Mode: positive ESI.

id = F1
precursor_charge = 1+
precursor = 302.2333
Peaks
58.0660 7 C3H8N+ | 72.0816 100 C4H10N+ | 81.0706 4 | 86.0608 4 | 88.0763 6 C4H10NO+ |
90.0919 17 C4H12NO+ | 93.0708 3 | 95.0862 5 C7H11+ | 97.0654 4 | 109.1017 5 C8H13+ |
116.0711 4 C5H10NO2+ | 226.8942 5 | 241.1433 4 | 256.2275 12 C15H30NO2+ loss of CH2O2 | 257.1752 44 C14H25O4+ loss of C2H7N |
258.1785 7 | 263.9808 4 | 302.2365 40 C16H32NO4+ (precursor)
Best ion formula, uncertain: C16H32NO4+. (p = 0.69). RT 3.2 min.

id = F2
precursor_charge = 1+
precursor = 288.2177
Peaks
72.0816 100 C4H10N+ | 73.0848 4 | 81.0706 2 | 88.0763 3 | 90.0920 17 C4H12NO+ |
95.0860 2 | 117.0702 5 C9H9+ | 135.1172 3 | 153.1273 2 | 227.1270 3 |
228.1958 3 | 237.9096 3 | 243.1592 61 C13H23O4+ loss of C2H7N | 244.1626 7 | 265.9312 3 |
270.2070 3 | 288.2175 27 C15H30NO4+ (precursor)
Best ion formula, uncertain: C15H30NO4+. (p = 0.62). RT 3.1 min.

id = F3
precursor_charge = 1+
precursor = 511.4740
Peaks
57.0708 71 C4H9+ | 59.0500 5 C3H7O+ | 67.9549 10 | 71.0863 100 C5H11+ | 83.0499 5 C5H7O+ |
85.1019 80 C6H13+ | 87.0447 5 C4H7O2+ | 89.0604 21 | 98.1084 4 | 99.1174 15 C7H15+ |
101.0602 45 C5H9O2+ | 103.0760 9 C5H11O2+ | 111.0444 33 C6H7O2+ | 113.1328 8 C8H17+ | 127.1486 5 C9H19+ |
129.0549 72 C6H9O3+ | 133.0859 10 | 147.0653 64 C6H11O4+
Composition C32H63O4+; not identified further. (p = 0.98). RT 3.1 min.

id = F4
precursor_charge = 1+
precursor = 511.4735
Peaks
55.0552 4 C4H7+ | 57.0708 77 C4H9+ | 71.0864 100 C5H11+ | 72.0815 2 | 72.0897 2 |
83.0499 5 C5H7O+ | 83.0861 2 | 85.1019 91 C6H13+ | 86.1053 2 | 99.1175 13 C7H15+ |
101.0603 54 C5H9O2+ | 111.0445 38 C6H7O2+ | 113.1327 7 C8H17+ | 127.1484 4 C9H19+ | 129.0550 79 C6H9O3+ |
147.0654 61 C6H11O4+ | 148.0687 4
Composition C32H63O4+; not identified further. Class: Fatty Acyls. (p = 0.98). RT 3.3 min.

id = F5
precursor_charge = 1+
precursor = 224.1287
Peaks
58.0660 10 C3H8N+ | 60.0816 6 C3H10N+ | 79.0549 4 C6H7+ | 93.0705 16 C7H9+ | 119.0496 2 |
121.0651 22 C8H9O+ | 122.0684 2 | 149.0235 3 | 155.9746 6 | 156.9835 2 |
165.0548 62 C9H9O3+ loss of C3H9N | 166.0581 5 | 174.9933 1 | 177.9566 5 | 179.1264 2 |
200.9725 5 | 224.1282 100 C12H18NO3+ (precursor)
Composition C12H18NO3+; not identified further. (p = 1.00). RT 3.1 min.

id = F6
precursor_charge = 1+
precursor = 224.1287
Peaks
58.0660 9 C3H8N+ | 60.0816 6 C3H10N+ | 79.0549 4 C6H7+ | 93.0705 15 C7H9+ | 119.0494 2 |
121.0651 21 C8H9O+ | 122.0682 2 | 149.0236 3 | 155.9747 7 | 156.9838 3 |
165.0548 62 C9H9O3+ loss of C3H9N | 166.0581 5 | 177.1276 7 | 177.9566 5 | 178.1310 33 |
179.1357 2 | 200.9726 6 | 224.1282 100 C12H18NO3+ (precursor)
Composition C12H18NO3+; not identified further. (p = 1.00). RT 3.3 min.

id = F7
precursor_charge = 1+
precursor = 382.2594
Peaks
57.0709 3 | 58.0660 4 | 59.0500 9 C3H7O+ | 72.0816 100 C4H10N+ | 80.9486 4 |
81.0706 9 C6H9+ | 90.0917 12 C4H12NO+ | 95.0863 6 C7H11+ | 99.0446 12 C5H7O2+ | 101.0602 3 |
109.1017 4 | 123.0807 6 C8H11O+ | 127.0869 7 | 131.0705 6 C6H11O3+ | 149.0239 3 |
336.8969 4 | 364.2483 13 C21H34NO4+ loss of H2O | 382.2595 54 C21H36NO5+ (precursor)
Formula only (level 4): C21H35NO5, [M+H]+. RT 3.4 min.

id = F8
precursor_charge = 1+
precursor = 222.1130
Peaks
58.0660 31 C3H8N+ | 59.0738 3 | 91.0547 5 C7H7+ | 107.0859 3 C8H11+ | 109.0651 3 C7H9O+ |
119.0494 49 C8H7O+ | 120.0528 3 | 121.1013 4 C9H13+ | 135.0442 6 C8H7O2+ loss of C4H9NO | 149.0235 20 C8H5O3+ loss of C4H11N |
163.0391 22 C9H7O3+ loss of C3H9N | 163.0753 4 C10H11O2+ loss of C2H5NO | 163.1117 3 C11H15O+ loss of CHNO2 | 177.1274 3 | 178.1228 63 C11H16NO+ loss of CO2 |
179.1259 6 | 198.0009 3 | 222.1123 100 C12H16NO3+ (precursor)
Composition C12H16NO3+; not identified further. (p = 1.00). RT 3.2 min.

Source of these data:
Organism: Mus musculus
MS platform: Q Exactive Plus
Sample: treatment: acetamiprid; strain: Neuro-2a; material: cells
Data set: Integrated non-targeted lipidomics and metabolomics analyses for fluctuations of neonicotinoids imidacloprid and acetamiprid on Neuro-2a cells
